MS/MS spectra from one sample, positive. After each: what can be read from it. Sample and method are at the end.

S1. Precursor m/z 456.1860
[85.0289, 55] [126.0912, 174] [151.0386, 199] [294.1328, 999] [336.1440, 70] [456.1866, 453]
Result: Tentative composition C21H30NO10+. RT 197 s.
Annotated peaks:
- 456.1866 C21H30NO10+ (precursor)
- 336.1440 C17H22NO6+ (C4H8O4 lost)
- 294.1328 C15H20NO5+ (C6H10O5 lost)
- 151.0386 C8H7O3+
- 126.0912 C7H12NO+
- 85.0289 C4H5O2+

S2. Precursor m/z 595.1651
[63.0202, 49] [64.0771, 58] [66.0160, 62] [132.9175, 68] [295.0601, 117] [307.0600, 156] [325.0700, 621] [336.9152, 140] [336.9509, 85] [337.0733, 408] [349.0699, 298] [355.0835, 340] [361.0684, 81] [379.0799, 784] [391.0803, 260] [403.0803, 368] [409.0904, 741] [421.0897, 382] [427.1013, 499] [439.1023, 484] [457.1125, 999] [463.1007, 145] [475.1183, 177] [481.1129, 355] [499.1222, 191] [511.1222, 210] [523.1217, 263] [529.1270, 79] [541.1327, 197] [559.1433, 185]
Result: Vicenin 2, C27H30O15, [M+H]+, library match (level 2). SMILES O=c1cc(-c2ccc(O)cc2)oc2c(C3OC(CO)C(O)C(O)C3O)c(O)c(C3OC(CO)C(O)C(O)C3O)c(O)c12 The isomer 5,7-dihydroxy-3-(4-hydroxyphenyl)-6,8-bis[3,4,5-trihydroxy-6-(hydroxymethyl)oxan-2-yl]chromen-4-one (O=c1c(-c2ccc(O)cc2)coc2c(C3OC(CO)C(O)C(O)C3O)c(O)c(C3OC(CO)C(O)C(O)C3O)c(O)c12) fits about as well. Belongs to Phenylpropanoids and polyketides > Flavonoids. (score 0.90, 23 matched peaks). RT 206 s.
Annotated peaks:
- 559.1433 C27H27O13+ (2 H2O lost)
- 541.1327 C27H25O12+ (3 H2O lost)
- 523.1217 C27H23O11+ (H8O4 lost)
- 511.1222 C26H23O11+ (CH8O4 lost)
- 499.1222 C25H23O11+ (C2H8O4 lost)
- 481.1129 C25H21O10+ (C2H10O5 lost)
- 463.1007 C25H19O9+ (C2H12O6 lost)
- 457.1125 C23H21O10+ (C4H10O5 lost)
- 427.1013 C22H19O9+ (C5H12O6 lost)
- 325.0700 C18H13O6+
- 307.0600 C18H11O5+
- 295.0601 C17H11O5+

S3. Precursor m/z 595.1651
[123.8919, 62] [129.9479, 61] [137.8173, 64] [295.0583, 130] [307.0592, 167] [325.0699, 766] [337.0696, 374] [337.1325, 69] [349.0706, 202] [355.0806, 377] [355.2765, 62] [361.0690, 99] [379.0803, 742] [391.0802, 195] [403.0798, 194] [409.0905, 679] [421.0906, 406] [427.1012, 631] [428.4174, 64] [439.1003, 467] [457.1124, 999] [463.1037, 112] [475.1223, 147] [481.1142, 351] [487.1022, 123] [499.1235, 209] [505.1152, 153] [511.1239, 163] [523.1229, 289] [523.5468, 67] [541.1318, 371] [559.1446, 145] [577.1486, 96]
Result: [M+H]+, C27H30O15, O=c1cc(-c2ccc(O)cc2)oc2c(C3OC(CO)C(O)C(O)C3O)c(O)c(C3OC(CO)C(O)C(O)C3O)c(O)c12, Vicenin 2 [level 2] Ambiguous: 5,7-dihydroxy-3-(4-hydroxyphenyl)-6,8-bis[3,4,5-trihydroxy-6-(hydroxymethyl)oxan-2-yl]chromen-4-one (O=c1c(-c2ccc(O)cc2)coc2c(C3OC(CO)C(O)C(O)C3O)c(O)c(C3OC(CO)C(O)C(O)C3O)c(O)c12) fits too. Belongs to Flavonoids. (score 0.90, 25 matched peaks). RT 206 s.
Annotated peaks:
- 559.1446 C27H27O13+ (2 H2O lost)
- 541.1318 C27H25O12+ (3 H2O lost)
- 523.1229 C27H23O11+ (H8O4 lost)
- 511.1239 C26H23O11+ (CH8O4 lost)
- 499.1235 C25H23O11+ (C2H8O4 lost)
- 481.1142 C25H21O10+ (C2H10O5 lost)
- 457.1124 C23H21O10+ (C4H10O5 lost)
- 427.1012 C22H19O9+ (C5H12O6 lost)
- 355.0806 C19H15O7+
- 337.0696 C19H13O6+
- 325.0699 C18H13O6+
- 307.0592 C18H11O5+

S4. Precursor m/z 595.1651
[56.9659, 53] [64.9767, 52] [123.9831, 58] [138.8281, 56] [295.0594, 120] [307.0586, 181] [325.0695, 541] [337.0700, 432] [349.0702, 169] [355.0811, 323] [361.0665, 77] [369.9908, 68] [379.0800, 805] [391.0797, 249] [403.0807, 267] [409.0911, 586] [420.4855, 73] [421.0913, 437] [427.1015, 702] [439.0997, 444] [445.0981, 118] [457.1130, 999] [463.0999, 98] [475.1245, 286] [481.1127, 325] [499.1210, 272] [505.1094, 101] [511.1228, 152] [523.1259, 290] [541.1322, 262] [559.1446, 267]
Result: [M+H]+ of Vicenin 2 (C27H30O15); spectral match. O=c1cc(-c2ccc(O)cc2)oc2c(C3OC(CO)C(O)C(O)C3O)c(O)c(C3OC(CO)C(O)C(O)C3O)c(O)c12 Could also be 5,7-dihydroxy-3-(4-hydroxyphenyl)-6,8-bis[3,4,5-trihydroxy-6-(hydroxymethyl)oxan-2-yl]chromen-4-one (O=c1c(-c2ccc(O)cc2)coc2c(C3OC(CO)C(O)C(O)C3O)c(O)c(C3OC(CO)C(O)C(O)C3O)c(O)c12). Class: Phenylpropanoids and polyketides / Flavonoids. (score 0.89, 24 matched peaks). RT 207 s.
Annotated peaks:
- 559.1446 C27H27O13+ (2 H2O lost)
- 541.1322 C27H25O12+ (3 H2O lost)
- 511.1228 C26H23O11+ (CH8O4 lost)
- 481.1127 C25H21O10+ (C2H10O5 lost)
- 457.1130 C23H21O10+ (C4H10O5 lost)
- 445.0981 C18H21O13+ (C9H10O2 lost)
- 427.1015 C22H19O9+ (C5H12O6 lost)
- 355.0811 C19H15O7+
- 337.0700 C19H13O6+
- 325.0695 C18H13O6+
- 295.0594 C17H11O5+

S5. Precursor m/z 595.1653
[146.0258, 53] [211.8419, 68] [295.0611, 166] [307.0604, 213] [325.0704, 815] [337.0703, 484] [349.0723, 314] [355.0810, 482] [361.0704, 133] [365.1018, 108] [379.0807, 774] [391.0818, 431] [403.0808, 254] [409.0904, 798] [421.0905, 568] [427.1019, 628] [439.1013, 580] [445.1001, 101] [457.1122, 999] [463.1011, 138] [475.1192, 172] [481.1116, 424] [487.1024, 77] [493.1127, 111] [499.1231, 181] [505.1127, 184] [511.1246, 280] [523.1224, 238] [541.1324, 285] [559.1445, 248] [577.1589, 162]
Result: Vicenin 2, C27H30O15, [M+H]+, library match (level 2). SMILES c1(O)c(C2OC(CO)C(O)C(O)C2O)c(O)c(C2OC(CO)C(O)C(O)C2O)c2oc(-c3ccc(O)cc3)cc(=O)c12. Compound class: Phenylpropanoids and polyketides / Flavonoids. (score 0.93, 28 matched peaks). RT 208 s.
Annotated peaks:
- 559.1445 C27H27O13+ (2 H2O lost)
- 541.1324 C27H25O12+ (3 H2O lost)
- 523.1224 C27H23O11+ (H8O4 lost)
- 511.1246 C26H23O11+ (CH8O4 lost)
- 505.1127 C27H21O10+ (H10O5 lost)
- 499.1231 C25H23O11+ (C2H8O4 lost)
- 493.1127 C26H21O10+ (CH10O5 lost)
- 481.1116 C25H21O10+ (C2H10O5 lost)
- 463.1011 C25H19O9+ (C2H12O6 lost)
- 457.1122 C23H21O10+ (C4H10O5 lost)
- 427.1019 C22H19O9+ (C5H12O6 lost)
- 365.1018 C21H17O6+
- 355.0810 C19H15O7+
- 337.0703 C19H13O6+
- 325.0704 C18H13O6+
- 307.0604 C18H11O5+

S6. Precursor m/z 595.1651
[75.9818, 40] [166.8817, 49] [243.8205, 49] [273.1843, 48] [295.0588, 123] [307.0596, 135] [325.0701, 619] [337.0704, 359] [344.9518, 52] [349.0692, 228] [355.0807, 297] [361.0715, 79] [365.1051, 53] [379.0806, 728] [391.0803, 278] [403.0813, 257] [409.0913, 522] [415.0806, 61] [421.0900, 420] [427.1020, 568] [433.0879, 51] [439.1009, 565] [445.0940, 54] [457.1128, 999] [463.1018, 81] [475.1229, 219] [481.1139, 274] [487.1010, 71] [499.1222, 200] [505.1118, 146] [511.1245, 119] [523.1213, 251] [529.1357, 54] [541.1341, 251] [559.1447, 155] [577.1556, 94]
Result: [M+H]+ of Vicenin 2 (C27H30O15); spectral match. O=c1cc(-c2ccc(O)cc2)oc2c(C3OC(CO)C(O)C(O)C3O)c(O)c(C3OC(CO)C(O)C(O)C3O)c(O)c12 Alternative with the same formula: 5,7-dihydroxy-3-(4-hydroxyphenyl)-6,8-bis[3,4,5-trihydroxy-6-(hydroxymethyl)oxan-2-yl]chromen-4-one (O=c1c(-c2ccc(O)cc2)coc2c(C3OC(CO)C(O)C(O)C3O)c(O)c(C3OC(CO)C(O)C(O)C3O)c(O)c12). (Flavonoids). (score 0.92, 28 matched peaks). RT 209 s.
Annotated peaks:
- 559.1447 C27H27O13+ (2 H2O lost)
- 541.1341 C27H25O12+ (3 H2O lost)
- 523.1213 C27H23O11+ (H8O4 lost)
- 511.1245 C26H23O11+ (CH8O4 lost)
- 505.1118 C27H21O10+ (H10O5 lost)
- 499.1222 C25H23O11+ (C2H8O4 lost)
- 481.1139 C25H21O10+ (C2H10O5 lost)
- 463.1018 C25H19O9+ (C2H12O6 lost)
- 457.1128 C23H21O10+ (C4H10O5 lost)
- 427.1020 C22H19O9+ (C5H12O6 lost)
- 355.0807 C19H15O7+
- 337.0704 C19H13O6+
- 325.0701 C18H13O6+
- 307.0596 C18H11O5+
- 295.0588 C17H11O5+

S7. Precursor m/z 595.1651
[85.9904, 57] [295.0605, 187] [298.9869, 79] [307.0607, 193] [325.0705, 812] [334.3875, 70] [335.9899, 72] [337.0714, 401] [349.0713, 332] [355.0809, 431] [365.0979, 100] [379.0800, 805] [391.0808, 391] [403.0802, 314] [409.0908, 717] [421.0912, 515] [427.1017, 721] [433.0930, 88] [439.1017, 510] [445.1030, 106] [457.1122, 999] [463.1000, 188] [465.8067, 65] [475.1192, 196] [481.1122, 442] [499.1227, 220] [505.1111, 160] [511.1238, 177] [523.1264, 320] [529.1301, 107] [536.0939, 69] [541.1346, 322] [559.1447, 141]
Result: [M+H]+, C27H30O15, O=c1cc(-c2ccc(O)cc2)oc2c(C3OC(CO)C(O)C(O)C3O)c(O)c(C3OC(CO)C(O)C(O)C3O)c(O)c12, Vicenin 2 [level 2]. Belongs to Phenylpropanoids and polyketides / Flavonoids. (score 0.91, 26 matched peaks). RT 209 s.
Annotated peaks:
- 559.1447 C27H27O13+ (2 H2O lost)
- 541.1346 C27H25O12+ (3 H2O lost)
- 511.1238 C26H23O11+ (CH8O4 lost)
- 505.1111 C27H21O10+ (H10O5 lost)
- 499.1227 C25H23O11+ (C2H8O4 lost)
- 481.1122 C25H21O10+ (C2H10O5 lost)
- 457.1122 C23H21O10+ (C4H10O5 lost)
- 427.1017 C22H19O9+ (C5H12O6 lost)
- 355.0809 C19H15O7+
- 337.0714 C19H13O6+
- 325.0705 C18H13O6+
- 307.0607 C18H11O5+
- 295.0605 C17H11O5+

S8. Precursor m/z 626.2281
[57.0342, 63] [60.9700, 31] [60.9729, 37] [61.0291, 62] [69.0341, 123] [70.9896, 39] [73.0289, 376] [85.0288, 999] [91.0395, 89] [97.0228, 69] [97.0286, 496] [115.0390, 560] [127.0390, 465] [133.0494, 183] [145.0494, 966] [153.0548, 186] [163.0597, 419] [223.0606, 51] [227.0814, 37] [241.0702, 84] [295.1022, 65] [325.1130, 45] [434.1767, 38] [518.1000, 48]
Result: Ion C25H40NO17+, likely [M+NH4]+ of C25H36O17; structure open. RT 210 s.
Annotated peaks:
- 325.1130 C12H21O10+
- 295.1022 C11H19O9+
- 241.0702 C11H13O6+
- 223.0606 C11H11O5+
- 163.0597 C6H11O5+
- 153.0548 C8H9O3+
- 145.0494 C6H9O4+
- 133.0494 C5H9O4+
- 127.0390 C6H7O3+
- 115.0390 C5H7O3+
- 97.0286 C5H5O2+
- 91.0395 C3H7O3+
- 85.0288 C4H5O2+
- 73.0289 C3H5O2+
- 69.0341 C4H5O+
- 61.0291 C2H5O2+
- 57.0342 C3H5O+

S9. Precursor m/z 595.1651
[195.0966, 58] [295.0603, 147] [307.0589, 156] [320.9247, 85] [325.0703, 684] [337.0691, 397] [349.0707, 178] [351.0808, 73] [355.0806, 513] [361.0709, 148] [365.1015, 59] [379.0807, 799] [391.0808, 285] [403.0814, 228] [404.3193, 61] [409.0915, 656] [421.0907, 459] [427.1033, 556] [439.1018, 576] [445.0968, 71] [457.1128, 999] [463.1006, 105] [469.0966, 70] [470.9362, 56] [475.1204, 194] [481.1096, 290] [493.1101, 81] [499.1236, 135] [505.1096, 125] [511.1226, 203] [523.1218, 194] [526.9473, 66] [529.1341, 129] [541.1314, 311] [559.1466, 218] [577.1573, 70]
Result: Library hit: Vicenin 2; C27H30O15; [M+H]+; O=c1cc(-c2ccc(O)cc2)oc2c(C3OC(CO)C(O)C(O)C3O)c(O)c(C3OC(CO)C(O)C(O)C3O)c(O)c12. The isomer 5,7-dihydroxy-3-(4-hydroxyphenyl)-6,8-bis[3,4,5-trihydroxy-6-(hydroxymethyl)oxan-2-yl]chromen-4-one (O=c1c(-c2ccc(O)cc2)coc2c(C3OC(CO)C(O)C(O)C3O)c(O)c(C3OC(CO)C(O)C(O)C3O)c(O)c12) fits about as well. Class: Flavonoids. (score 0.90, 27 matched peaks). RT 210 s.
Annotated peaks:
- 523.1218 C27H23O11+ (H8O4 lost)
- 511.1226 C26H23O11+ (CH8O4 lost)
- 499.1236 C25H23O11+ (C2H8O4 lost)
- 463.1006 C25H19O9+ (C2H12O6 lost)
- 457.1128 C23H21O10+ (C4H10O5 lost)
- 445.0968 C18H21O13+ (C9H10O2 lost)
- 427.1033 C22H19O9+ (C5H12O6 lost)
- 365.1015 C21H17O6+
- 355.0806 C19H15O7+
- 325.0703 C18H13O6+
- 307.0589 C18H11O5+
- 295.0603 C17H11O5+

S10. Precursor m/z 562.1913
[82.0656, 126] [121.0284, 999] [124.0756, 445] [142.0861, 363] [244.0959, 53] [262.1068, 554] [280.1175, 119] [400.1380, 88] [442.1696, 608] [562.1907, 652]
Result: Ion formula C27H32NO12+; adduct and structure open. Class: Benzene and substituted derivatives. RT 210 s.
Annotated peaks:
- 562.1907 C27H32NO12+ (precursor)
- 442.1696 C20H28NO10+ (C7H4O2 lost)
- 400.1380 C21H22NO7+ (C6H10O5 lost)
- 280.1175 C14H18NO5+
- 262.1068 C14H16NO4+
- 244.0959 C14H14NO3+
- 142.0861 C7H12NO2+
- 124.0756 C7H10NO+
- 121.0284 C7H5O2+
- 82.0656 C5H8N+

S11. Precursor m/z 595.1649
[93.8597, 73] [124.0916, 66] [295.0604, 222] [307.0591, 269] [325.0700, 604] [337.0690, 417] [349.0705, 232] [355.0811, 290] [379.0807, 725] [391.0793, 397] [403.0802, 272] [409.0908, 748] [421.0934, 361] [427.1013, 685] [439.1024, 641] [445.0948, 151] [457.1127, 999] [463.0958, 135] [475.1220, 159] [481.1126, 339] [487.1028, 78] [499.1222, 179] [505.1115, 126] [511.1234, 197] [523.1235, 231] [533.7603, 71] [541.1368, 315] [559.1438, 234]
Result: [M+H]+ of Vicenin 2 (C27H30O15); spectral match. O=c1cc(-c2ccc(O)cc2)oc2c(C3OC(CO)C(O)C(O)C3O)c(O)c(C3OC(CO)C(O)C(O)C3O)c(O)c12. Class: Phenylpropanoids and polyketides > Flavonoids. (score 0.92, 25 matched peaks). RT 211 s.
Annotated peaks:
- 559.1438 C27H27O13+ (2 H2O lost)
- 523.1235 C27H23O11+ (H8O4 lost)
- 511.1234 C26H23O11+ (CH8O4 lost)
- 505.1115 C27H21O10+ (H10O5 lost)
- 499.1222 C25H23O11+ (C2H8O4 lost)
- 481.1126 C25H21O10+ (C2H10O5 lost)
- 457.1127 C23H21O10+ (C4H10O5 lost)
- 427.1013 C22H19O9+ (C5H12O6 lost)
- 355.0811 C19H15O7+
- 325.0700 C18H13O6+
- 307.0591 C18H11O5+
- 295.0604 C17H11O5+

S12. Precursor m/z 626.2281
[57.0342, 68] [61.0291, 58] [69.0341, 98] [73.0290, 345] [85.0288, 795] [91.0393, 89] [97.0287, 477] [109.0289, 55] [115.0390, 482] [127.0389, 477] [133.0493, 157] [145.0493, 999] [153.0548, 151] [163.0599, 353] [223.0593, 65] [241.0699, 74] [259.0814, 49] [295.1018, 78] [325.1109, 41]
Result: Ion formula C25H40NO17+; adduct and structure open. RT 212 s.
Annotated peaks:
- 295.1018 C11H19O9+
- 259.0814 C11H15O7+
- 241.0699 C11H13O6+
- 223.0593 C11H11O5+
- 163.0599 C6H11O5+
- 153.0548 C8H9O3+
- 145.0493 C6H9O4+
- 133.0493 C5H9O4+
- 127.0389 C6H7O3+
- 115.0390 C5H7O3+
- 109.0289 C6H5O2+
- 97.0287 C5H5O2+
- 91.0393 C3H7O3+
- 85.0288 C4H5O2+
- 73.0290 C3H5O2+
- 69.0341 C4H5O+
- 61.0291 C2H5O2+
- 57.0342 C3H5O+

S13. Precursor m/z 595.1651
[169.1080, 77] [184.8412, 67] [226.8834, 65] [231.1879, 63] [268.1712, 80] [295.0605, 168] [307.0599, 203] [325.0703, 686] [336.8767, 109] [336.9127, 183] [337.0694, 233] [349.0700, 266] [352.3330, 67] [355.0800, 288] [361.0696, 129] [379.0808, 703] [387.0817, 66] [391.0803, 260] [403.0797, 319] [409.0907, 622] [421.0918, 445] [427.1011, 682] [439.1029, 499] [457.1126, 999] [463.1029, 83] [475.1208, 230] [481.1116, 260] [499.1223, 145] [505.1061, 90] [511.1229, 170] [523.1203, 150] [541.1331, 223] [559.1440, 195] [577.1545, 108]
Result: Neutral formula C27H30O15 ([M+H]+); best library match Vicenin 2, SMILES c1cc(-c2cc(=O)c3c(O)c(C4OC(CO)C(O)C(O)C4O)c(O)c(C4OC(CO)C(O)C(O)C4O)c3o2)ccc1O. Alternative with the same formula: 5,7-dihydroxy-3-(4-hydroxyphenyl)-6,8-bis[3,4,5-trihydroxy-6-(hydroxymethyl)oxan-2-yl]chromen-4-one (O=c1c(-c2ccc(O)cc2)coc2c(C3OC(CO)C(O)C(O)C3O)c(O)c(C3OC(CO)C(O)C(O)C3O)c(O)c12). (Phenylpropanoids and polyketides > Flavonoids). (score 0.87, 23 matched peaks). RT 212 s.
Annotated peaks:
- 559.1440 C27H27O13+ (2 H2O lost)
- 541.1331 C27H25O12+ (3 H2O lost)
- 511.1229 C26H23O11+ (CH8O4 lost)
- 499.1223 C25H23O11+ (C2H8O4 lost)
- 481.1116 C25H21O10+ (C2H10O5 lost)
- 463.1029 C25H19O9+ (C2H12O6 lost)
- 457.1126 C23H21O10+ (C4H10O5 lost)
- 427.1011 C22H19O9+ (C5H12O6 lost)
- 355.0800 C19H15O7+
- 337.0694 C19H13O6+
- 325.0703 C18H13O6+
- 307.0599 C18H11O5+
- 295.0605 C17H11O5+

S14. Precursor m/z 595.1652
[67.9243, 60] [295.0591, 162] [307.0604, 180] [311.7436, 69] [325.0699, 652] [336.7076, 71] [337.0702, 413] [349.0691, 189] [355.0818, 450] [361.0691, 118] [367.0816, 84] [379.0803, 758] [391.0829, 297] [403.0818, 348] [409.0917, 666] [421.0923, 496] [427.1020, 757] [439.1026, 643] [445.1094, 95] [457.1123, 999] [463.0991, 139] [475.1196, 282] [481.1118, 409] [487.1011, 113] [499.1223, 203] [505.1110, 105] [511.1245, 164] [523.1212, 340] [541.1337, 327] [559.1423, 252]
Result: [M+H]+, C27H30O15, O=c1cc(-c2ccc(O)cc2)oc2c(C3OC(CO)C(O)C(O)C3O)c(O)c(C3OC(CO)C(O)C(O)C3O)c(O)c12, Vicenin 2 [level 2] Ambiguous: 5,7-dihydroxy-3-(4-hydroxyphenyl)-6,8-bis[3,4,5-trihydroxy-6-(hydroxymethyl)oxan-2-yl]chromen-4-one (O=c1c(-c2ccc(O)cc2)coc2c(C3OC(CO)C(O)C(O)C3O)c(O)c(C3OC(CO)C(O)C(O)C3O)c(O)c12) fits too. Compound class: Flavonoids. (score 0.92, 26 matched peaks). RT 213 s.
Annotated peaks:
- 559.1423 C27H27O13+ (2 H2O lost)
- 541.1337 C27H25O12+ (3 H2O lost)
- 523.1212 C27H23O11+ (H8O4 lost)
- 511.1245 C26H23O11+ (CH8O4 lost)
- 505.1110 C27H21O10+ (H10O5 lost)
- 499.1223 C25H23O11+ (C2H8O4 lost)
- 481.1118 C25H21O10+ (C2H10O5 lost)
- 457.1123 C23H21O10+ (C4H10O5 lost)
- 427.1020 C22H19O9+ (C5H12O6 lost)
- 367.0816 C20H15O7+
- 355.0818 C19H15O7+
- 337.0702 C19H13O6+
- 325.0699 C18H13O6+
- 307.0604 C18H11O5+
- 295.0591 C17H11O5+

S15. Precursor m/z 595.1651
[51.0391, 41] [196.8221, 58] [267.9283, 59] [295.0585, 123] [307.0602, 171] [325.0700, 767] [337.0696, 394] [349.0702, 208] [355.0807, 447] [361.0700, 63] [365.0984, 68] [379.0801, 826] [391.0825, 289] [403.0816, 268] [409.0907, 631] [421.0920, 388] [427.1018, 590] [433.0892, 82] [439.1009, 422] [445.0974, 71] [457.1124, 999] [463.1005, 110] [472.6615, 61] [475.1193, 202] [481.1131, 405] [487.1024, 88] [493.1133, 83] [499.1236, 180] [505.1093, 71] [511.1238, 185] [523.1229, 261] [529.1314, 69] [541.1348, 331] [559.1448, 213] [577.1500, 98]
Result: C27H30O15, seen as [M+H]+. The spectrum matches Vicenin 2, O=c1cc(-c2ccc(O)cc2)oc2c(C3OC(CO)C(O)C(O)C3O)c(O)c(C3OC(CO)C(O)C(O)C3O)c(O)c12 (MSI level 2). (Phenylpropanoids and polyketides > Flavonoids). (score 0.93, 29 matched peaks). RT 214 s.
Annotated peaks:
- 559.1448 C27H27O13+ (2 H2O lost)
- 541.1348 C27H25O12+ (3 H2O lost)
- 523.1229 C27H23O11+ (H8O4 lost)
- 511.1238 C26H23O11+ (CH8O4 lost)
- 499.1236 C25H23O11+ (C2H8O4 lost)
- 493.1133 C26H21O10+ (CH10O5 lost)
- 481.1131 C25H21O10+ (C2H10O5 lost)
- 463.1005 C25H19O9+ (C2H12O6 lost)
- 457.1124 C23H21O10+ (C4H10O5 lost)
- 445.0974 C18H21O13+ (C9H10O2 lost)
- 427.1018 C22H19O9+ (C5H12O6 lost)
- 355.0807 C19H15O7+
- 337.0696 C19H13O6+
- 325.0700 C18H13O6+
- 307.0602 C18H11O5+

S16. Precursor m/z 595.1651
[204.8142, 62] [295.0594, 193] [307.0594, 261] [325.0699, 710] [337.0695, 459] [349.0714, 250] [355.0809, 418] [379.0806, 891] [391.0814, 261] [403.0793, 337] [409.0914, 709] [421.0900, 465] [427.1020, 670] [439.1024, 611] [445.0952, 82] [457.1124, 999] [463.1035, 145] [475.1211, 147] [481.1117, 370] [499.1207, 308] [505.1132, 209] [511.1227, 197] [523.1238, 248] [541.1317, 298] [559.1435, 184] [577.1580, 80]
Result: Level 2: Vicenin 2 | C27H30O15 | [M+H]+ | C(O)C1OC(c2c(O)c(C3OC(CO)C(O)C(O)C3O)c(O)c3c(=O)cc(-c4ccc(O)cc4)oc23)C(O)C(O)C1O. Class: Phenylpropanoids and polyketides > Flavonoids. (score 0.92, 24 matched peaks). RT 214 s.
Annotated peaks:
- 559.1435 C27H27O13+ (2 H2O lost)
- 541.1317 C27H25O12+ (3 H2O lost)
- 523.1238 C27H23O11+ (H8O4 lost)
- 511.1227 C26H23O11+ (CH8O4 lost)
- 505.1132 C27H21O10+ (H10O5 lost)
- 481.1117 C25H21O10+ (C2H10O5 lost)
- 463.1035 C25H19O9+ (C2H12O6 lost)
- 457.1124 C23H21O10+ (C4H10O5 lost)
- 427.1020 C22H19O9+ (C5H12O6 lost)
- 355.0809 C19H15O7+
- 337.0695 C19H13O6+
- 325.0699 C18H13O6+
- 307.0594 C18H11O5+
- 295.0594 C17H11O5+

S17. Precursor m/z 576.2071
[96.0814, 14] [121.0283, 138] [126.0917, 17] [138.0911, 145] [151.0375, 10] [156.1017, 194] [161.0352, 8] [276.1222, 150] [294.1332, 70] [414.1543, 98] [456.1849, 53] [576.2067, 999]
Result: Ion formula C28H34NO12+; adduct and structure open. Class: Benzene and substituted derivatives. RT 215 s.
Annotated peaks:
- 576.2067 C28H34NO12+ (precursor)
- 456.1849 C21H30NO10+ (C7H4O2 lost)
- 414.1543 C22H24NO7+ (C6H10O5 lost)
- 294.1332 C15H20NO5+
- 276.1222 C15H18NO4+
- 156.1017 C8H14NO2+
- 138.0911 C8H12NO+
- 126.0917 C7H12NO+
- 121.0283 C7H5O2+
- 96.0814 C6H10N+

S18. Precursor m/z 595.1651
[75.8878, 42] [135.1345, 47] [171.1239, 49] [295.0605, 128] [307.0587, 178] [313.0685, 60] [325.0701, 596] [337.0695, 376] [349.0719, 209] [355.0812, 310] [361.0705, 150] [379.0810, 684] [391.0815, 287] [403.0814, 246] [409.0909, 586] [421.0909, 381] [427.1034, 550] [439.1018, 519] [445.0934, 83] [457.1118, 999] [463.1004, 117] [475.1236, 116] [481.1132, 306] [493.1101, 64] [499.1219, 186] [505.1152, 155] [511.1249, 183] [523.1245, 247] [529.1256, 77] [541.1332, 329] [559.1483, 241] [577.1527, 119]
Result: Level 2: Vicenin 2 | C27H30O15 | [M+H]+ | O=c1cc(-c2ccc(O)cc2)oc2c(C3OC(CO)C(O)C(O)C3O)c(O)c(C3OC(CO)C(O)C(O)C3O)c(O)c12 The spectrum does not separate it from 5,7-dihydroxy-3-(4-hydroxyphenyl)-6,8-bis[3,4,5-trihydroxy-6-(hydroxymethyl)oxan-2-yl]chromen-4-one (O=c1c(-c2ccc(O)cc2)coc2c(C3OC(CO)C(O)C(O)C3O)c(O)c(C3OC(CO)C(O)C(O)C3O)c(O)c12). Compound class: Phenylpropanoids and polyketides / Flavonoids. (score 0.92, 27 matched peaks). RT 215 s.
Annotated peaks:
- 541.1332 C27H25O12+ (3 H2O lost)
- 523.1245 C27H23O11+ (H8O4 lost)
- 499.1219 C25H23O11+ (C2H8O4 lost)
- 481.1132 C25H21O10+ (C2H10O5 lost)
- 463.1004 C25H19O9+ (C2H12O6 lost)
- 457.1118 C23H21O10+ (C4H10O5 lost)
- 427.1034 C22H19O9+ (C5H12O6 lost)
- 355.0812 C19H15O7+
- 337.0695 C19H13O6+
- 325.0701 C18H13O6+
- 307.0587 C18H11O5+
- 295.0605 C17H11O5+

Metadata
Organism: Capsicum annuum
Acquired on: Orbitrap Fusion
Setting: botanical garden, adult live plants
Material: stem
Title: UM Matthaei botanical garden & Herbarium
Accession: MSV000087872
